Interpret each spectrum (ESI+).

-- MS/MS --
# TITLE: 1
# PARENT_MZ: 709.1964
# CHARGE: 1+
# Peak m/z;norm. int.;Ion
577.1553;13;C27H29O14+
559.1429;21;
541.1330;14;C27H25O12+
523.1254;3;
415.1015;5;C21H19O9+
397.0903;10;
379.0806;85;C21H15O7+
367.0804;5;
361.0698;9;
349.0699;2;
337.0699;40;
323.0916;2;
313.0700;100;C17H13O6+
295.0595;6;C17H11O5+
283.0597;14;C16H11O5+
271.0603;2;
127.0393;2;
103.0396;3;
85.0289;2;
-> C32H37O18+; most likely C32H36O18 as [M+H]+. No structure assigned. (p = 0.99). Eluted at 4.6 min.
Candidates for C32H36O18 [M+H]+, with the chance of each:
  CC(O)(CC(=O)O)CC(=O)OCC1OC(c2c(O)cc(O)c3c(=O)cc(-c4ccc(O)cc4)oc23)C(OC2OCC(O)(CO)C2O)C(O)C1O (in silico): 12%
  none of these: 88%

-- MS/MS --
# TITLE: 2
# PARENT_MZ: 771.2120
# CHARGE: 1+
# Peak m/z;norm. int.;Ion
433.1116;15;
415.1006;16;
397.0912;9;C21H17O8+
379.0799;9;
367.0802;11;
361.0701;2;
339.1076;5;C16H19O8+
337.0703;18;C19H13O6+
321.0961;10;
313.0702;34;C17H13O6+
295.0583;2;
283.0601;14;C16H11O5+
271.0596;3;
207.0650;5;C11H11O4+
177.0544;100;C10H9O3+
145.0284;6;C9H5O2+
-> The ion is C37H39O18+. Class: Flavonoids. (p = 1.00). Eluted at 4.6 min.

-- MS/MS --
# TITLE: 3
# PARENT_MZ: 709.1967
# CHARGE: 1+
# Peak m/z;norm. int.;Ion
577.1575;12;
559.1437;26;C27H27O13+
541.1339;16;C27H25O12+
523.1196;3;
415.1041;6;
397.0915;9;C21H17O8+
379.0807;89;C21H15O7+
367.0806;5;C20H15O7+
361.0696;10;
337.0702;45;C19H13O6+
323.0908;3;
313.0702;100;C17H13O6+
309.0749;2;
295.0598;5;C17H11O5+
283.0598;13;C16H11O5+
271.0588;3;
127.0389;3;
103.0391;2;
85.0290;3;
-> C32H37O18+; most likely C32H36O18 as [M+H]+. No structure assigned. (p = 0.99). Eluted at 4.6 min.
Candidates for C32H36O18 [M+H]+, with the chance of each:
  CC(O)(CC(=O)O)CC(=O)OCC1OC(c2c(O)cc(O)c3c(=O)cc(-c4ccc(O)cc4)oc23)C(OC2OCC(O)(CO)C2O)C(O)C1O (in silico): 12%
  none of these: 88%

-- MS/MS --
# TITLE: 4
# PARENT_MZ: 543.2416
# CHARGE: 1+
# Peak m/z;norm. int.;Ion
543.2415;60;precursor
499.2521;9;C23H40NaO10+ (loss of CO2)
295.1893;2;
289.0526;100;C9H14NaO9+
287.0367;7;C9H12NaO9+
279.1931;4;
277.1771;38;C15H26NaO3+
245.0633;5;C8H14NaO7+
-> C24H40NaO12+; most likely C24H40O12 as [M+Na]+. No structure assigned. (p = 0.94). Eluted at 4.6 min.

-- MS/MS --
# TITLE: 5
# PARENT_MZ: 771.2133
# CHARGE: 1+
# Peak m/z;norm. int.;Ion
433.1120;14;
415.1014;13;
397.0908;9;
379.0802;4;
367.0812;13;C20H15O7+
339.1063;4;
337.0702;18;C19H13O6+
321.0962;10;
313.0701;36;C17H13O6+
283.0598;17;C16H11O5+
271.0591;4;
207.0647;13;C11H11O4+
206.8558;2;
177.0543;100;C10H9O3+
167.0336;4;C8H7O4+
149.8714;2;
145.0283;7;C9H5O2+
137.0788;2;
97.0289;3;
-> The ion is C37H39O18+. Class: Flavonoids. (p = 1.00). Eluted at 4.6 min.

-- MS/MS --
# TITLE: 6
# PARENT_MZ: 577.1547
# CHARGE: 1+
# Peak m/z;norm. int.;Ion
559.1445;13;C27H27O13+ (loss of H2O)
541.1334;18;C27H25O12+ (loss of 2 H2O)
523.1217;10;
505.1120;7;C27H21O10+ (loss of H8O4)
481.1109;20;
463.0985;7;
457.1123;11;C23H21O10+
439.1023;10;C23H19O9+
421.0909;7;
415.1006;8;
409.0892;25;
397.0908;10;
391.0779;12;
379.0805;33;C21H15O7+
361.0706;7;
337.0695;26;
313.0701;100;C17H13O6+
307.0581;8;
295.0598;25;C17H11O5+
283.0590;12;
271.0595;8;C15H11O5+
85.0289;8;C4H5O2+
-> The ion is C27H29O14+. (p = 1.00). Eluted at 4.7 min.

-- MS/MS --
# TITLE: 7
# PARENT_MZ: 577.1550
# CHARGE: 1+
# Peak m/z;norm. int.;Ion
559.1433;12;
541.1321;19;
523.1235;10;C27H23O11+ (loss of 3 H2O)
505.1127;10;C27H21O10+ (loss of H8O4)
481.1128;21;C25H21O10+ (loss of C2H8O4)
457.1131;12;C23H21O10+
439.1018;14;C23H19O9+
427.1015;12;
421.0903;11;
415.1023;11;C21H19O9+
409.0912;31;C22H17O8+
397.0911;8;C21H17O8+
391.0807;19;
379.0804;24;
349.0705;9;C20H13O6+
337.0699;28;
325.0702;11;C18H13O6+
313.0700;100;C17H13O6+
307.0601;14;C18H11O5+
295.0596;26;C17H11O5+
283.0596;9;C16H11O5+
103.0392;9;C4H7O3+
-> The ion is C27H29O14+. (p = 1.00). Eluted at 4.7 min.

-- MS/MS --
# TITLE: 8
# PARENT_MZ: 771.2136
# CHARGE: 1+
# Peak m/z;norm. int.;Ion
745.6121;3;
609.2313;2;
433.1130;4;
415.1013;6;
403.1026;12;C20H19O9+
397.0911;3;
385.0909;11;
369.1159;3;
367.0807;35;C20H15O7+
351.1095;7;
349.0715;3;
337.0705;18;C19H13O6+
337.0090;2;
327.0853;2;
313.0697;25;
283.0596;13;C16H11O5+
271.0598;3;
207.0649;100;C11H11O4+
177.0543;27;C10H9O3+
175.0386;12;C10H7O3+
147.0438;2;
-> The ion is C37H39O18+. Class: Flavonoids. (p = 1.00). Eluted at 4.7 min.

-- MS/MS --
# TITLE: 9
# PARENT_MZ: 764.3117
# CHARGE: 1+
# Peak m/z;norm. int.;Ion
387.1440;6;C21H23O7+
369.1322;13;
357.1325;98;
351.1214;7;
341.1382;6;C20H21O5+
340.1313;4;
339.1223;44;C20H19O5+
337.1082;4;
327.1226;3;
325.1065;85;C19H17O5+
307.0960;19;C19H15O4+
297.1126;4;C18H17O4+
247.0958;14;C14H15O4+
229.0865;3;
216.0784;5;
187.0757;3;
167.0700;7;C9H11O3+
153.0544;100;C8H9O3+
137.0600;3;
125.0599;4;
121.0292;3;
111.0442;4;
-> C37H50NO16+; most likely C37H46O16 as [M+NH4]+. No structure assigned. Class: 2-arylbenzofuran flavonoids. (p = 0.98). Eluted at 4.7 min.
Candidates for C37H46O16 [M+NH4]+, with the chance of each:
  COc1cc(C(O)C(CO)Oc2c(OC)cc(C3Oc4c(OC)cc(C=CCO)cc4C3COC3OC(CO)C(O)C(O)C3O)cc2OC)ccc1O: 13%
  COc1cc(C(O)C(CO)Oc2c(OC)cc(C3Oc4c(OC)cc(C=CCO)cc4C3CO)cc2OC)ccc1OC1OC(CO)C(O)C(O)C1O (in silico): 3%
  none of these: 84%

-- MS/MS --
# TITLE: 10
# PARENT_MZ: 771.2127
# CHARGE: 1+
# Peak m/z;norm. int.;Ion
403.1015;12;
385.0912;10;C20H17O8+
369.1176;4;C17H21O9+
367.0806;31;C20H15O7+
351.1075;8;C17H19O8+
349.0702;3;
337.0699;15;
313.0701;18;C17H13O6+
283.0598;9;C16H11O5+
271.0595;2;
207.0649;100;C11H11O4+
177.0543;7;C10H9O3+
175.0387;15;C10H7O3+
-> The ion is C37H39O18+. Class: Flavonoids. (p = 1.00). Eluted at 4.7 min.

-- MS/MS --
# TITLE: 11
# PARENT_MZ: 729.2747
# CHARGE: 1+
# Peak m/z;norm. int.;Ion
353.1368;6;
351.1224;27;C21H19O5+
341.1371;12;
339.1222;100;C20H19O5+
323.1276;8;C20H19O4+
321.1108;6;
319.0955;7;
309.1125;7;C19H17O4+
307.0957;38;
281.1169;3;
279.1021;4;C18H15O3+
251.1067;3;
229.0861;7;C14H13O3+
216.0783;7;
189.0538;4;
187.0752;9;C12H11O2+
175.0746;7;C11H11O2+
167.0700;20;C9H11O3+
161.0594;5;C10H9O2+
153.0544;58;C8H9O3+
147.0441;4;
111.0444;5;C6H7O2+
-> The ion is C37H45O15+. (p = 0.92). Eluted at 4.7 min.

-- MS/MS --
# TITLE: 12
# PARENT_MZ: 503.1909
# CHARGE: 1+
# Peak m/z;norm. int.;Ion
323.1272;36;C20H19O4+
311.1274;33;C19H19O4+
308.1049;3;
295.1324;3;
292.1089;7;
291.1008;23;
279.1012;16;C18H15O3+
263.1065;5;C18H15O2+
259.0754;6;C18H11O2+
251.1063;10;C17H15O2+
247.0751;2;
199.0750;17;C13H11O2+
187.0753;9;C12H11O2+
175.0751;53;C11H11O2+
163.0752;12;C10H11O2+
161.0594;17;C10H9O2+
145.0490;3;
137.0596;100;C8H9O2+
127.0390;5;C6H7O3+
97.0287;5;C5H5O2+
85.0288;17;C4H5O2+
69.0341;3;
-> The ion is C26H31O10+. (p = 1.00). Eluted at 4.7 min.

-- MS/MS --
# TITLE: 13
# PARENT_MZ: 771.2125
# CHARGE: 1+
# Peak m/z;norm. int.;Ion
433.1108;10;
415.1026;12;C21H19O9+
403.1013;13;
397.0908;9;
385.0907;9;
379.0804;7;
369.1165;4;
367.0809;36;C20H15O7+
351.1090;6;
349.0688;5;
337.0701;28;C19H13O6+
321.0966;2;
313.0700;41;C17H13O6+
283.0597;19;C16H11O5+
271.0594;4;
207.0649;100;C11H11O4+
177.0543;45;C10H9O3+
175.0383;13;C10H7O3+
147.0437;2;
145.0282;4;
-> The ion is C37H39O18+. Class: Flavonoids. (p = 1.00). Eluted at 4.7 min.

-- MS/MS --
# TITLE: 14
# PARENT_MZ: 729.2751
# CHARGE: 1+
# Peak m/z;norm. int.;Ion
499.1752;4;
353.1371;5;
351.1224;40;C21H19O5+
341.1375;10;
339.1220;100;C20H19O5+
323.1279;7;C20H19O4+
321.1119;6;C20H17O4+
319.0959;9;C20H15O4+
309.1125;7;C19H17O4+
307.0960;38;C19H15O4+
279.1022;9;C18H15O3+
276.0766;5;
251.1062;5;C17H15O2+
229.0852;7;C14H13O3+
216.0778;8;
191.0701;5;C11H11O3+
187.0755;8;C12H11O2+
175.0750;7;C11H11O2+
167.0701;26;C9H11O3+
161.0593;4;C10H9O2+
153.0544;62;C8H9O3+
111.0443;5;C6H7O2+
-> The ion is C37H45O15+. (p = 0.92). Eluted at 4.7 min.

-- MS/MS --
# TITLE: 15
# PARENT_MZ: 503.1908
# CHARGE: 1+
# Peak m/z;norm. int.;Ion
325.1435;3;
323.1271;40;
311.1271;33;
295.1306;3;
292.1094;7;
291.1011;22;C19H15O3+
279.1010;18;C18H15O3+
263.1066;6;C18H15O2+
259.0745;5;
251.1062;11;C17H15O2+
231.0801;3;
199.0750;17;C13H11O2+
187.0751;10;C12H11O2+
175.0751;55;C11H11O2+
163.0749;11;C10H11O2+
161.0595;16;C10H9O2+
145.0492;3;
137.0595;100;C8H9O2+
127.0390;5;C6H7O3+
97.0289;5;C5H5O2+
85.0288;16;C4H5O2+
69.0341;4;
-> The ion is C26H31O10+. (p = 1.00). Eluted at 4.7 min.

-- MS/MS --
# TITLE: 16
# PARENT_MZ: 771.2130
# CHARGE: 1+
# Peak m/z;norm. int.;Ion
609.2264;4;
433.1122;39;C21H21O10+
415.1022;37;C21H19O9+
397.0910;27;
379.0804;22;
367.0805;32;C20H15O7+
361.0681;5;
349.0704;4;C20H13O6+
337.0701;47;C19H13O6+
321.0967;11;C16H17O7+
313.0702;91;C17H13O6+
295.0603;3;
283.0598;35;C16H11O5+
275.0912;14;C15H15O5+
271.0608;5;C15H11O5+
257.0801;3;
207.0650;56;C11H11O4+
177.0544;100;C10H9O3+
175.0388;9;C10H7O3+
167.0338;17;C8H7O4+
145.0282;11;C9H5O2+
97.0287;15;C5H5O2+
-> The ion is C37H39O18+. Class: Flavonoids. (p = 1.00). Eluted at 4.7 min.

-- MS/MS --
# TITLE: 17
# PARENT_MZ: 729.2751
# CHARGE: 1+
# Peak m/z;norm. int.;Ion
353.1374;5;
351.1224;37;C21H19O5+
341.1371;13;
339.1221;100;C20H19O5+
323.1268;10;
321.1115;7;C20H17O4+
319.0970;11;C20H15O4+
309.1122;8;C19H17O4+
307.0959;45;C19H15O4+
279.1011;7;C18H15O3+
276.0782;4;
264.0776;4;
229.0857;8;C14H13O3+
216.0776;7;
191.0701;5;C11H11O3+
187.0750;11;C12H11O2+
179.0701;5;C10H11O3+
175.0751;7;C11H11O2+
167.0701;24;C9H11O3+
161.0592;5;C10H9O2+
153.0544;68;C8H9O3+
111.0440;5;C6H7O2+
-> The ion is C37H45O15+. (p = 0.92). Eluted at 4.7 min.

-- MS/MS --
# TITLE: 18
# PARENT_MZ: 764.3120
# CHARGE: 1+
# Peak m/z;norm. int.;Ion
387.1417;5;
369.1339;11;C21H21O6+
357.1324;82;
351.1221;8;C21H19O5+
341.1377;6;
340.1278;4;
339.1224;45;C20H19O5+
337.1060;4;
325.1447;4;C20H21O4+
325.1066;68;C19H17O5+
311.1262;4;
307.0961;18;C19H15O4+
297.1120;5;C18H17O4+
279.1014;4;
247.0957;12;
229.0855;4;
216.0776;4;
209.0810;13;C11H13O4+
191.0697;5;C11H11O3+
175.0750;4;C11H11O2+
167.0699;10;C9H11O3+
153.0544;100;C8H9O3+
-> C37H50NO16+; most likely C37H46O16 as [M+NH4]+. No structure assigned. Class: 2-arylbenzofuran flavonoids. (p = 0.97). Eluted at 4.8 min.
Candidates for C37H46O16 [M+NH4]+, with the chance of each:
  COc1cc(C(O)C(CO)Oc2c(OC)cc(C3Oc4c(OC)cc(C=CCO)cc4C3COC3OC(CO)C(O)C(O)C3O)cc2OC)ccc1O: 12%
  COc1cc(C(O)C(CO)Oc2c(OC)cc(C3Oc4c(OC)cc(C=CCO)cc4C3CO)cc2OC)ccc1OC1OC(CO)C(O)C(O)C1O (in silico): 3%
  none of these: 85%

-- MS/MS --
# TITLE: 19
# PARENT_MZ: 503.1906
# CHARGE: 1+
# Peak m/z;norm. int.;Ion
323.1273;41;C20H19O4+
311.1270;31;
308.1032;3;
295.1331;5;C19H19O3+
292.1093;6;
291.1006;21;
279.1010;14;C18H15O3+
263.1059;6;
259.0744;6;
251.1067;9;C17H15O2+
231.0794;4;
199.0751;16;C13H11O2+
187.0746;8;C12H11O2+
175.0751;58;C11H11O2+
163.0754;10;C10H11O2+
161.0595;15;C10H9O2+
145.0498;4;
137.0596;100;C8H9O2+
131.0492;3;
127.0388;7;C6H7O3+
97.0289;5;C5H5O2+
85.0288;17;C4H5O2+
-> The ion is C26H31O10+. (p = 1.00). Eluted at 4.8 min.

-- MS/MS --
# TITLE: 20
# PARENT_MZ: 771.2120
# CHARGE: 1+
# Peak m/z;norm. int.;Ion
433.1119;18;
415.1020;17;C21H19O9+
397.0911;15;C21H17O8+
379.0802;11;
367.0806;17;C20H15O7+
361.0703;3;
337.0698;25;
321.0963;17;C16H17O7+
313.0700;42;
303.0860;5;C16H15O6+
283.0595;18;C16H11O5+
275.0909;28;C15H15O5+
257.0797;6;
247.0961;5;C14H15O4+
219.0649;4;
207.0648;100;C11H11O4+
181.0490;3;
175.0389;10;C10H7O3+
167.0336;30;C8H7O4+
155.0699;4;
149.0230;5;C8H5O3+
97.0287;28;C5H5O2+
-> The ion is C37H39O18+. Class: Flavonoids. (p = 1.00). Eluted at 4.8 min.

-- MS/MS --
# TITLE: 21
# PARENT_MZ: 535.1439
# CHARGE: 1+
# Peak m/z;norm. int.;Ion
403.1017;59;C20H19O9+
385.0909;28;
367.0806;100;C20H15O7+
349.0699;12;
337.0700;55;
325.0702;2;
313.0700;28;C17H13O6+
283.0596;28;C16H11O5+
271.0595;2;
133.0493;3;
115.0387;4;C5H7O3+
97.0287;2;
87.0443;3;
69.0340;3;
-> C25H27O13+; most likely C25H26O13 as [M+H]+. No structure assigned. Class: Flavonoids. (p = 1.00). Eluted at 4.8 min.

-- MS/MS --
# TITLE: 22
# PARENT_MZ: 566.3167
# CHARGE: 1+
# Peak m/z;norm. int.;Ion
272.0630;10;
271.0595;9;C15H11O5+
237.1840;23;
219.1742;100;C15H23O+
201.1633;21;C15H21+
169.1216;8;C10H17O2+
167.1429;48;C11H19O+
161.1324;9;C12H17+
159.1168;12;C12H15+
151.1118;10;C10H15O+
149.1321;8;C11H17+
147.1164;17;C11H15+
145.1011;12;C11H13+
143.1065;88;C8H15O2+
133.1011;51;C10H13+
133.0498;22;C5H9O4+
127.1118;9;C8H15O+
125.0960;40;C8H13O+
115.0392;20;C5H7O3+
107.0857;11;C8H11+
81.0704;14;C6H9+
71.0497;13;C4H7O+
-> C26H48NO12+; most likely C26H44O12 as [M+NH4]+. No structure assigned. (p = 0.98). Eluted at 4.8 min.

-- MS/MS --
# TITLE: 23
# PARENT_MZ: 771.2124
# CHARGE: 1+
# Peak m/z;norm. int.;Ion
566.9467;3;
433.1114;17;
415.1019;23;C21H19O9+
397.0908;14;
379.0803;18;
367.0812;20;C20H15O7+
361.0712;5;C21H13O6+
339.1077;4;
337.0704;30;C19H13O6+
321.0973;16;C16H17O7+
313.0694;45;
303.0850;4;
283.0590;23;
275.0907;27;
257.0802;7;C15H13O4+
247.0968;4;
207.0649;100;C11H11O4+
177.0543;11;C10H9O3+
175.0386;11;C10H7O3+
167.0337;35;C8H7O4+
155.0702;4;
97.0287;29;C5H5O2+
-> The ion is C37H39O18+. Class: Flavonoids. (p = 1.00). Eluted at 4.8 min.

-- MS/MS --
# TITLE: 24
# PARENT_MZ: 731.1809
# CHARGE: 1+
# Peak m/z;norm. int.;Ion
447.1274;33;
429.1174;50;C22H21O9+
429.0588;3;
411.1065;39;
393.0957;27;
381.0962;40;C21H17O7+
375.0865;7;C22H15O6+
365.1014;3;
363.0860;6;C21H15O6+
351.0856;60;
337.1062;4;
327.0858;100;C18H15O6+
309.0748;3;
297.0753;49;C17H13O5+
297.0413;2;
285.0743;5;
249.0388;14;C12H9O6+
221.0439;3;
193.0491;3;
183.0284;13;C8H7O5+
153.0180;18;C7H5O4+
97.0287;87;C5H5O2+
-> C34H35O18+; most likely C34H34O18 as [M+H]+. No structure assigned. Class: Flavonoids. (p = 0.98). Eluted at 4.8 min.

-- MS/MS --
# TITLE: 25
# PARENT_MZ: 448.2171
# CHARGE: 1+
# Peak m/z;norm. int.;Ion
337.0316;5;
328.0909;5;
269.1373;12;
251.1261;14;
233.1166;88;C14H17O3+
215.1061;29;C14H15O2+
205.1217;21;C13H17O2+
191.1063;46;C12H15O2+
189.1263;6;
187.1112;20;C13H15O+
181.1226;7;C11H17O2+
173.0961;32;C12H13O+
163.1114;100;C11H15O+
159.1169;4;C12H15+
147.1168;7;C11H15+
145.1009;18;C11H13+
143.0701;12;C7H11O3+
139.0752;5;C8H11O2+
125.0598;13;C7H9O2+
121.0649;8;C8H9O+
107.0857;6;C8H11+
97.0653;7;C6H9O+
-> C20H34NO10+; most likely C20H30O10 as [M+NH4]+. No structure assigned. (p = 0.97). Eluted at 4.8 min.
Candidates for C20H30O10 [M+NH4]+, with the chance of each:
  CC(C=CC(=O)O)=CC=CCC(OC1OC(CO)C(O)C(O)C1O)C(C)CC(=O)O: 41%
  none of these: 59%

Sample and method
Organism: Thunbergia battiscombei
MS platform: Orbitrap Fusion
Sample: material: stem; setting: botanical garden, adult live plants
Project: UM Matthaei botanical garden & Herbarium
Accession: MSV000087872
